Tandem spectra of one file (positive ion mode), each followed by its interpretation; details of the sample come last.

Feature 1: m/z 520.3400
> 184.0733 | 100 "C5H15NO4P+"
> 104.1069 | 72 "C5H14NO+"
> 86.0964 | 10 "C5H12N+"
> 60.0811 | 3
> 125.0000 | 3
> 502.3291 | 3
> 258.1093 | 2
Annotation?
Lipid: LPC 18:2 (C26H50NO7P, [M+H]+). tR 412 s.

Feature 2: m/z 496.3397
> 184.0733 | 100 "C5H15NO4P+"
> 104.1069 | 75 "C5H14NO+"
> 86.0964 | 11 "C5H12N+"
> 478.3284 | 4 "C24H49NO6P+ (H2O lost)"
> 313.2730 | 4
> 124.9998 | 3
> 60.0811 | 3
Annotation?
Fragments are those of a lysophosphatidylcholine. Mass fits LPC 16:0, C24H50NO7P, as [M+H]+. tR 420 s.

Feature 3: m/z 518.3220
> 104.1070 | 100 "C5H14NO+"
> 459.2483 | 72 "C21H41NaO7P+ (C3H9N lost)"
> 146.9819 | 28 "C2H5NaO4P+"
> 86.0964 | 19 "C5H12N+"
> 313.2729 | 13 "C19H37O3+"
> 460.2522 | 4
> 449.2568 | 3
What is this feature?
C24H50NO7P, seen as [M+Na]+: LPC 16:0. The spectrum gives chain length, not branching or attachment site. (lysophosphatidylcholine). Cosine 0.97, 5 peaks. tR 425 s.

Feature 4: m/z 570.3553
> 184.0733 | 100 "C5H15NO4P+"
> 104.1070 | 87 "C5H14NO+"
> 86.0964 | 17 "C5H12N+"
> 60.0811 | 5 "C3H10N+"
> 124.9998 | 2
What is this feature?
Lipid: LPC 22:5 (C30H52NO7P, [M+H]+). Double-bond position and branching are not determined. tR 425 s.

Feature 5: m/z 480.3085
> 339.2892 | 100 "C21H39O3+"
> 62.0603 | 22 "C2H8NO+"
> 308.2947 | 13 "C20H38NO+"
> 155.0105 | 9 "C3H8O5P+"
> 81.0700 | 8 "C6H9+"
> 95.0856 | 7 "C7H11+"
> 83.0853 | 6 "C6H11+"
> 69.0701 | 5 "C5H9+"
> 109.1011 | 5 "C8H13+"
> 265.2525 | 5 "C18H33O+"
> 340.2921 | 5
> 97.1012 | 4 "C7H13+"
> 121.1014 | 4 "C9H13+"
> 67.0543 | 4
> 123.1168 | 3
Best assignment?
[M+H]+ of LPE 18:1, C23H46NO7P (rule-based lipid annotation). tR 426 s.

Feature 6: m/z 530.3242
> 389.3046 | 100 "C25H41O3+"
> 67.0544 | 41 "C5H7+"
> 81.0701 | 37 "C6H9+"
> 95.0855 | 30 "C7H11+"
> 93.0700 | 20 "C7H9+"
> 107.0856 | 20 "C8H11+"
> 91.0542 | 18 "C7H7+"
> 121.1012 | 15 "C9H13+"
> 79.0543 | 14 "C6H7+"
> 429.1949 | 9
> 69.0700 | 9 "C5H9+"
> 119.0854 | 9 "C9H11+"
> 135.1166 | 9 "C10H15+"
> 105.0698 | 8 "C8H9+"
> 89.0598 | 8
> 390.3067 | 8
> 57.0338 | 6 "C3H5O+"
> 133.1012 | 6 "C10H13+"
Identity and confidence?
[M+H]+ of LPE 22:4, C27H48NO7P (rule-based lipid annotation). Double-bond position and branching are not determined. tR 427 s.

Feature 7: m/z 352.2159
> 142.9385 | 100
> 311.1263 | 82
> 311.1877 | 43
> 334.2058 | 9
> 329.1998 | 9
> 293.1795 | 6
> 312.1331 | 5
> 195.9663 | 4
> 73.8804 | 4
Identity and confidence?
Not annotated. tR 429 s.

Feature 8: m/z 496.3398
> 184.0734 | 100 "C5H15NO4P+"
> 104.1070 | 72 "C5H14NO+"
> 86.0965 | 12 "C5H12N+"
> 478.3294 | 4 "C24H49NO6P+ (H2O lost)"
> 313.2744 | 4 "C19H37O3+"
> 124.9996 | 3
> 60.0810 | 3
> 496.3392 | 2 "precursor"
> 185.0770 | 2
Which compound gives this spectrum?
Lipid: LPC 16:0 (C24H50NO7P, [M+H]+). The spectrum gives chain length, not branching or attachment site. tR 431 s.

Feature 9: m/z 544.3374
> 104.1069 | 100 "C5H14NO+"
> 485.2637 | 66 "C23H43NaO7P+ (C3H9N lost)"
> 146.9817 | 31 "C2H5NaO4P+"
> 86.0964 | 20 "C5H12N+"
> 339.2892 | 13 "C21H39O3+"
> 486.2671 | 6
> 441.2353 | 2
> 105.1103 | 2
What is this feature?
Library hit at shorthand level: LPC 18:1 | C26H52NO7P | [M+Na]+. The chain is known only by its carbons and double bonds. Class: lysophosphatidylcholine. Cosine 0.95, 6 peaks. tR 431 s.

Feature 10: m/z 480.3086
> 104.1070 | 100 "C5H14NO+"
> 339.2893 | 63 "C21H39O3+"
> 86.0965 | 37 "C5H12N+"
> 184.0734 | 37 "C5H15NO4P+"
> 181.0260 | 24 "C5H10O5P+"
> 240.0991 | 20 "C8H19NO5P+"
> 124.9998 | 16 "C2H6O4P+"
> 62.0603 | 14 "C2H8NO+"
> 308.2965 | 8
> 69.0699 | 6 "C5H9+"
> 155.0105 | 6 "C3H8O5P+"
> 83.0856 | 5 "C6H11+"
> 60.0810 | 5 "C3H10N+"
> 97.1012 | 5 "C7H13+"
> 95.0857 | 4 "C7H11+"
> 340.2915 | 4
> 81.0701 | 4
> 109.1014 | 2
What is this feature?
The ion is C23H47NO7P+. Likely class: Glycerophospholipids. Confidence 1.00. tR 432 s.

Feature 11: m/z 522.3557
> 184.0734 | 100 "C5H15NO4P+"
> 104.1070 | 72 "C5H14NO+"
> 86.0965 | 11 "C5H12N+"
> 504.3439 | 4
> 60.0810 | 3
> 339.2884 | 3
> 124.9996 | 2
> 185.0772 | 2
Which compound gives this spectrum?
Fragments are those of a lysophosphatidylcholine. Mass fits LPC 18:1, C26H52NO7P, as [M+H]+. tR 434 s.

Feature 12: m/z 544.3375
> 104.1070 | 100 "C5H14NO+"
> 485.2635 | 60 "C23H43NaO7P+ (C3H9N lost)"
> 146.9818 | 30 "C2H5NaO4P+"
> 86.0964 | 17 "C5H12N+"
> 339.2890 | 14 "C21H39O3+"
> 184.0732 | 7
> 486.2670 | 5
> 441.2324 | 2
Annotation?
LPC 18:1, C26H52NO7P, [M+Na]+ (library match). (lysophosphatidylcholine). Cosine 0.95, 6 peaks. tR 437 s.

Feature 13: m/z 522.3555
> 184.0733 | 100 "C5H15NO4P+"
> 104.1070 | 68 "C5H14NO+"
> 86.0965 | 10 "C5H12N+"
> 60.0812 | 3
> 504.3451 | 3
> 124.9998 | 3
> 339.2888 | 3
> 522.3517 | 2 "precursor"
Identity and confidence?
Level 3: LPC 18:1 | C26H52NO7P | [M+H]+. tR 445 s.

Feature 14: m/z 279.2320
> 99.0805 | 100 "C6H11O+"
> 71.0856 | 86 "C5H11+"
> 147.1169 | 72 "C11H15+"
> 81.0699 | 43 "C6H9+"
> 95.0855 | 38 "C7H11+"
> 165.1274 | 36 "C11H17O+"
> 67.0544 | 26 "C5H7+"
> 279.2319 | 20 "precursor"
> 109.1013 | 15 "C8H13+"
> 121.1013 | 15 "C9H13+"
> 261.2213 | 14 "C18H29O+ (H2O lost)"
> 243.2107 | 14 "C18H27+ (2 H2O lost)"
> 153.1274 | 13 "C10H17O+"
> 91.0542 | 13 "C7H7+"
> 210.9219 | 11
> 163.1118 | 11 "C11H15O+"
> 163.1483 | 11 "C12H19+"
> 107.0855 | 10 "C8H11+"
What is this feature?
The ion is C18H31O2+. Likely class: Fatty Acyls. Confidence 1.00. tR 447 s.

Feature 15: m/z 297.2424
> 183.1380 | 100 "C11H19O2+"
> 169.1584 | 25 "C11H21O+"
> 233.8986 | 19
> 232.9274 | 17
> 251.2373 | 17 "C17H31O+ (CH2O2 lost)"
> 71.0856 | 17 "C5H11+"
> 109.1012 | 13 "C8H13+"
> 256.2635 | 13
> 95.0855 | 13 "C7H11+"
> 81.0699 | 13 "C6H9+"
> 57.0703 | 10 "C4H9+"
> 250.9398 | 6
> 121.1009 | 6 "C9H13+"
> 99.0805 | 5 "C6H11O+"
> 67.0544 | 5 "C5H7+"
> 147.1164 | 5 "C11H15+"
> 228.8878 | 4
> 141.1271 | 4 "C9H17O+"
Which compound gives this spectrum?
Tentative composition C18H33O3+. Confidence 0.78. tR 454 s.

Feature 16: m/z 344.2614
> 240.2685 | 100 "C16H34N+"
> 344.2614 | 73 "precursor"
> 298.2567 | 52 "C18H36NS+ (CH2O2 lost)"
> 95.0856 | 32 "C7H11+"
> 87.0263 | 31 "C4H7S+"
> 81.0700 | 28 "C6H9+"
> 67.0543 | 24 "C5H7+"
> 76.0217 | 24 "C2H6NS+"
> 97.1011 | 23 "C7H13+"
> 69.0698 | 21 "C5H9+"
> 83.0854 | 20 "C6H11+"
> 109.1016 | 12 "C8H13+"
> 327.2349 | 12 "C19H35O2S+ (NH3 lost)"
> 101.0419 | 10 "C5H9S+"
> 106.0861 | 9 "C4H12NO2+"
> 255.2138 | 8 "C16H31S+ (C3H7NO2 lost)"
> 123.1170 | 8 "C9H15+"
> 296.0692 | 7
Best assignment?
Likely formula C19H37NO2S ([M+H]+, ion C19H38NO2S+). Likely class: Carboxylic acids and derivatives. Confidence 0.93. tR 500 s.
Candidates for C19H37NO2S [M+H]+, with the chance of each: CCCCCCCCCCCCCCCC1NC(C(=O)O)CS1 (in silico), p=0.21 | something else, p=0.79

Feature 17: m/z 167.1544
> 167.1544 | 100 "precursor"
> 125.1073 | 45 "C7H13N2+ (C3H6 lost)"
> 120.0807 | 16
> 125.9642 | 11
> 124.1122 | 9 "C8H14N+ (C2H5N lost)"
> 125.9724 | 9
> 139.1231 | 7 "C8H15N2+ (C2H4 lost)"
> 150.1279 | 7 "C10H16N+ (NH3 lost)"
> 122.0966 | 7 "C8H12N+ (C2H7N lost)"
> 84.9600 | 6
> 96.0808 | 4 "C6H10N+ (C4H9N lost)"
> 142.9671 | 3
> 102.9484 | 3
> 143.9663 | 2
> 102.9562 | 2
> 126.1271 | 2 "C8H16N+ (C2H3N lost)"
> 72.0809 | 2 "C4H10N+ (C6H9N lost)"
> 138.1147 | 2
Annotation?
The ion is C10H19N2+. Confidence 1.00. tR 501 s.

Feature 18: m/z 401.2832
> 284.2403 | 100 "C17H34NS+"
> 298.2746 | 33 "C18H36NO2+"
> 401.2844 | 25 "precursor"
> 226.2529 | 24 "C15H32N+"
> 130.0321 | 20 "C5H8NOS+"
> 97.1013 | 12 "C7H13+"
> 384.2536 | 11
> 176.0376 | 8 "C6H10NO3S+"
> 116.0528 | 7 "C5H10NS+"
> 267.2138 | 7 "C17H31S+"
> 60.0446 | 6 "C2H6NO+"
> 285.2431 | 6
> 83.0857 | 5 "C6H11+"
> 298.3028 | 5
> 126.0549 | 5 "C6H8NO2+"
> 69.0701 | 4 "C5H9+"
> 260.9423 | 4
> 305.0047 | 4
Annotation?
Tentative composition C21H41N2O3S+. Confidence 0.84. tR 503 s.

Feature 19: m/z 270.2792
> 270.2788 | 100 "precursor"
> 158.1540 | 50 "C9H20NO+"
> 71.0857 | 22 "C5H11+"
> 57.0702 | 20 "C4H9+"
> 227.7912 | 2
> 201.8549 | 2
> 121.9727 | 2
> 60.0445 | 2
> 168.1900 | 2
> 184.1601 | 2
Identity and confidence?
Likely formula C17H35NO ([M+H]+, ion C17H36NO+). Confidence 0.97. tR 520 s.
Candidates for C17H35NO [M+H]+, with the chance of each: N,N-bis(2-ethylhexyl)formamide, CCCCC(CC)CN(C=O)CC(CC)CCCC, p=0.28 | N,N-dioctylformamide, CCCCCCCCN(C=O)CCCCCCCC, p=0.06 | N-octylnonanamide, CCCCCCCCNC(=O)CCCCCCCC, p=0.04 | something else, p=0.62

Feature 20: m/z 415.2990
> 298.2562 | 100 "C18H36NS+"
> 240.2678 | 31 "C16H34N+"
> 312.2885 | 30
> 130.0322 | 18 "C5H8NOS+"
> 415.2981 | 18 "precursor"
> 281.2299 | 12 "C18H33S+"
> 176.0376 | 7 "C6H10NO3S+"
> 98.0601 | 7 "C5H8NO+"
> 144.0653 | 5 "C6H10NO3+"
> 69.0702 | 5 "C5H9+"
> 97.1012 | 5 "C7H13+"
> 83.0856 | 4 "C6H11+"
> 255.2160 | 4
> 87.0265 | 4
> 90.0549 | 4
> 125.0964 | 4
> 101.0422 | 3
> 389.2452 | 3
What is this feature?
Likely formula C22H42N2O3S ([M+H]+, ion C22H43N2O3S+). Likely class: Carboxylic acids and derivatives. Confidence 0.98. tR 528 s.
Candidates for C22H42N2O3S [M+H]+, with the chance of each: CCCCCCCCCCCCCCCC1NC(C(=O)NC(C)C(=O)O)CS1 (in silico), p=0.17 | something else, p=0.83

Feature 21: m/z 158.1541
> 158.1540 | 100 "precursor"
> 102.0913 | 26 "C5H12NO+ (C4H8 lost)"
> 114.0913 | 10 "C6H12NO+ (C3H8 lost)"
> 57.0703 | 7 "C4H9+"
> 113.1077 | 2
> 54.9222 | 1
> 53.0672 | 1
Best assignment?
Likely formula C9H19NO ([M+H]+, ion C9H20NO+). Confidence 0.95. tR 534 s.
Candidates for C9H19NO [M+H]+, with the chance of each: N,N-dibutylformamide, CCCCN(C=O)CCCC, p=0.33 | N-tert-butyl-2,2-dimethylpropanamide, CC(C)(C)NC(=O)C(C)(C)C, p=0.06 | N-butyl-N-(2-methylpropyl)formamide, CCCCN(C=O)CC(C)C, p=0.03 | something else, p=0.58

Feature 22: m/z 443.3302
> 298.2560 | 100 "C18H36NS+"
> 158.0634 | 31 "C7H12NOS+"
> 240.2683 | 28 "C16H34N+"
> 72.0809 | 22 "C4H10N+"
> 443.3313 | 18 "precursor"
> 126.0910 | 18 "C7H12NO+"
> 340.3194 | 14
> 281.2288 | 10 "C18H33S+"
> 118.0861 | 9 "C5H12NO2+"
> 116.0529 | 8 "C5H10NS+"
> 426.3032 | 8 "C24H44NO3S+ (NH3 lost)"
> 397.3248 | 8 "C23H45N2OS+ (CH2O2 lost)"
> 299.2595 | 4
> 255.2150 | 4
> 284.2395 | 4
> 154.0867 | 3
> 281.9145 | 3
> 204.0694 | 3
Identity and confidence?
Likely formula C24H46N2O3S ([M+H]+, ion C24H47N2O3S+). Likely class: Carboxylic acids and derivatives. Confidence 0.96. tR 548 s.
Candidates for C24H46N2O3S [M+H]+, with the chance of each: CCCCCCCCCCCCCCCC1NC(C(=O)NC(C(=O)O)C(C)C)CS1 (in silico), p=0.17 | CCCCCCCCC=CCCCCCCNC(CS)C(=O)NC(C(=O)O)C(C)C (in silico), p=0.06 | something else, p=0.77

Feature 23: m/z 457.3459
> 298.2563 | 100 "C18H36NS+"
> 172.0787 | 25 "C8H14NOS+"
> 354.3362 | 24 "C22H44NO2+"
> 240.2680 | 22 "C16H34N+"
> 140.1069 | 21 "C8H14NO+"
> 86.0964 | 17 "C5H12N+"
> 457.3450 | 16 "precursor"
> 116.0528 | 7 "C5H10NS+"
> 132.1019 | 7 "C6H14NO2+"
> 281.2301 | 6 "C18H33S+"
> 299.2579 | 4
> 324.7610 | 4
> 440.3164 | 4
> 255.2121 | 3
> 236.9730 | 3
Annotation?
Likely formula C25H48N2O3S ([M+H]+, ion C25H49N2O3S+). Likely class: Carboxylic acids and derivatives. Confidence 0.97. tR 559 s.

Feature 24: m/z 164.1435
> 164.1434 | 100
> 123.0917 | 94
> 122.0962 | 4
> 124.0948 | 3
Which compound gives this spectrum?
Not annotated. tR 595 s.

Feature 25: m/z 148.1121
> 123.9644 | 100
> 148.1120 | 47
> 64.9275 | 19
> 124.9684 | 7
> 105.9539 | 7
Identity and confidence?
No annotation. tR 682 s.

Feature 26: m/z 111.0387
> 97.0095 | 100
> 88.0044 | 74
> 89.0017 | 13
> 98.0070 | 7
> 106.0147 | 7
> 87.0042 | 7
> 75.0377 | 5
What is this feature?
No annotation. tR 723 s.

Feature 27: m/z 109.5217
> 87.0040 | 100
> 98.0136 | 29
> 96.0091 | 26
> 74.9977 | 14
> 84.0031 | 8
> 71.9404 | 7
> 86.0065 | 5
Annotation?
Not annotated. tR 723 s.

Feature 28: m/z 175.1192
> 175.1192 | 100 "precursor"
> 60.0559 | 53
> 70.0653 | 50 "C4H8N+"
> 116.0706 | 46 "C5H10NO2+ (CH5N3 lost)"
> 158.0925 | 19 "C6H12N3O2+ (NH3 lost)"
> 130.0975 | 19 "C5H12N3O+ (CH3NO lost)"
> 92.9497 | 11
> 151.9406 | 11
> 102.0219 | 8
> 133.9304 | 7
> 157.1082 | 6 "C6H13N4O+ (H2O lost)"
> 72.0807 | 5 "C4H10N+"
> 101.0248 | 3
> 112.0864 | 3 "C5H10N3+ (CH5NO2 lost)"
> 118.9674 | 2
> 152.9639 | 2
> 120.9646 | 2
> 115.9642 | 2
Identity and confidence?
Level 2: Arginine | C6H14N4O2 | [M+H]+ | N=C(N)NCCCC(N)C(=O)O Isomers are not excluded. Class: Organic acids and derivatives / Carboxylic acids and derivatives. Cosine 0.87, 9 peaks. tR 724 s.

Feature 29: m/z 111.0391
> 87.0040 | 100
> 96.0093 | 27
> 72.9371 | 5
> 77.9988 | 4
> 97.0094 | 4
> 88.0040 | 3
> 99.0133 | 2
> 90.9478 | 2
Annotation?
No annotation. tR 759 s.

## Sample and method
Study organism: Mammalia
Instrument: Q Exactive
Extract: 50% methanol
Method: LC-MS/MS, Q Exactive, DDA
Material: in vitro digested food
Title: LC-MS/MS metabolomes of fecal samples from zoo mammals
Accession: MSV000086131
